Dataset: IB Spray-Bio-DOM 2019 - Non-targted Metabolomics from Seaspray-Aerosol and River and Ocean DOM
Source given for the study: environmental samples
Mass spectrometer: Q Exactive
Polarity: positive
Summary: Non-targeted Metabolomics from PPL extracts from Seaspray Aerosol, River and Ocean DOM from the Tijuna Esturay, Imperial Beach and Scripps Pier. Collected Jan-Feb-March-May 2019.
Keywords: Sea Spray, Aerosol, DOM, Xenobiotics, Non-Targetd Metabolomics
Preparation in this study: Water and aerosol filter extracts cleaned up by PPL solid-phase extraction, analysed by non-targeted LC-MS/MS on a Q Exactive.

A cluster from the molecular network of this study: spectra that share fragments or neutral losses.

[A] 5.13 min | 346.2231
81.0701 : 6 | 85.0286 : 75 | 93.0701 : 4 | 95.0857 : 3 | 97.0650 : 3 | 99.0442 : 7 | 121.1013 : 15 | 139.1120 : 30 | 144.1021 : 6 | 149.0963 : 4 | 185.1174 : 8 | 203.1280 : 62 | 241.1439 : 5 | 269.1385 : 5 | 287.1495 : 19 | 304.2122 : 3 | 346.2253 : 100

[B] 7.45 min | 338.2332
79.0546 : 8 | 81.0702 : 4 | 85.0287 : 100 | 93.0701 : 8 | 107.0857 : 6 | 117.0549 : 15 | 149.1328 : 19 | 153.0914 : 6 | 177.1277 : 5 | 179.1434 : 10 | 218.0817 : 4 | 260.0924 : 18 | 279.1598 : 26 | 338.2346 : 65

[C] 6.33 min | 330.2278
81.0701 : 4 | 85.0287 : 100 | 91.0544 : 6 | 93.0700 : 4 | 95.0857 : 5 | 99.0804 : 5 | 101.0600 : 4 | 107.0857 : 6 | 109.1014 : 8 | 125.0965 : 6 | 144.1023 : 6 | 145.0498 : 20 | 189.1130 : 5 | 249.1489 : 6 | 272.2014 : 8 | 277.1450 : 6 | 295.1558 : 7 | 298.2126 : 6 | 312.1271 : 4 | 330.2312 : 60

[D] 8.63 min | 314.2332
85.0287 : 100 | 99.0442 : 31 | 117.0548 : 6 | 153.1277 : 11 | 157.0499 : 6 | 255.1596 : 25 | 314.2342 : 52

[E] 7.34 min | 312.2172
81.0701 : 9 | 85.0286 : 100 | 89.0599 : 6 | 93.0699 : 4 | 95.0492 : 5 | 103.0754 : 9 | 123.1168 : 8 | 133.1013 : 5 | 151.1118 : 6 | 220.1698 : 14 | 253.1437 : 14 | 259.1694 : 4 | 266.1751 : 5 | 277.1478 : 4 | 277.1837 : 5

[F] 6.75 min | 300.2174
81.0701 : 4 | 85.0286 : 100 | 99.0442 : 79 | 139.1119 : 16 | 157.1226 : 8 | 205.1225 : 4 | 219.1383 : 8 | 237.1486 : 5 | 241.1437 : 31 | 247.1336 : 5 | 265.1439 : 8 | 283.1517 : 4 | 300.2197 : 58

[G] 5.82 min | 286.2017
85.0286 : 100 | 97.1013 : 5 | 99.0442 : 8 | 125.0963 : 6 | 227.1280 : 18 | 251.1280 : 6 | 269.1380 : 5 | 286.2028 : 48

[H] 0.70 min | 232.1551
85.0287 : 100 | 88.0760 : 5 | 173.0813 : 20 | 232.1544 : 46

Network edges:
D vs F: delta m/z 14.0157, +CH2
D vs G: delta m/z 28.0315, +C2H4
A vs F: delta m/z 46.0056, +CH2O2
B vs G: delta m/z 52.0315, +C4H4
E vs G: delta m/z 26.0155, +C2H2
G vs H: delta m/z 54.0466, +C4H6
C vs G: delta m/z 44.0262, +C2H4O

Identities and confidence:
D: Lipid: CAR 10:1 (C17H31NO4, [M+H]+). Double-bond position and branching are not determined.
F: Assigned ions: 241.1437 C13H21O4+, 139.1119 C9H15O+, 99.0442 C5H7O2+, 85.0286 C4H5O2+. acylcarnitine; CAR 9:1; C16H29NO4; [M+H]+.
G: Main product ions: 227.1280 C12H19O4+, 125.0963 C8H13O+, 99.0442 C5H7O2+, 97.1013 C7H13+, 85.0286 C4H5O2+. Lipid: CAR 8:1 (C15H27NO4, [M+H]+).
A: CAR 10:1;O2, C17H31NO6, [M+H]+; acylcarnitine by its class-specific fragments.
B: [M+H]+ of CAR 12:3, C19H31NO4 (rule-based lipid annotation). Double-bond position and branching are not determined.
E: Peaks explained: 220.1698 C14H22NO+, 85.0286 C4H5O2+. [M+H]+ of CAR 10:2, C17H29NO4 (rule-based lipid annotation).
H: [M+H]+ of CAR 4:0, C11H21NO4 (rule-based lipid annotation).
C: acylcarnitine; CAR 10:1;O; C17H31NO5; [M+H]+.
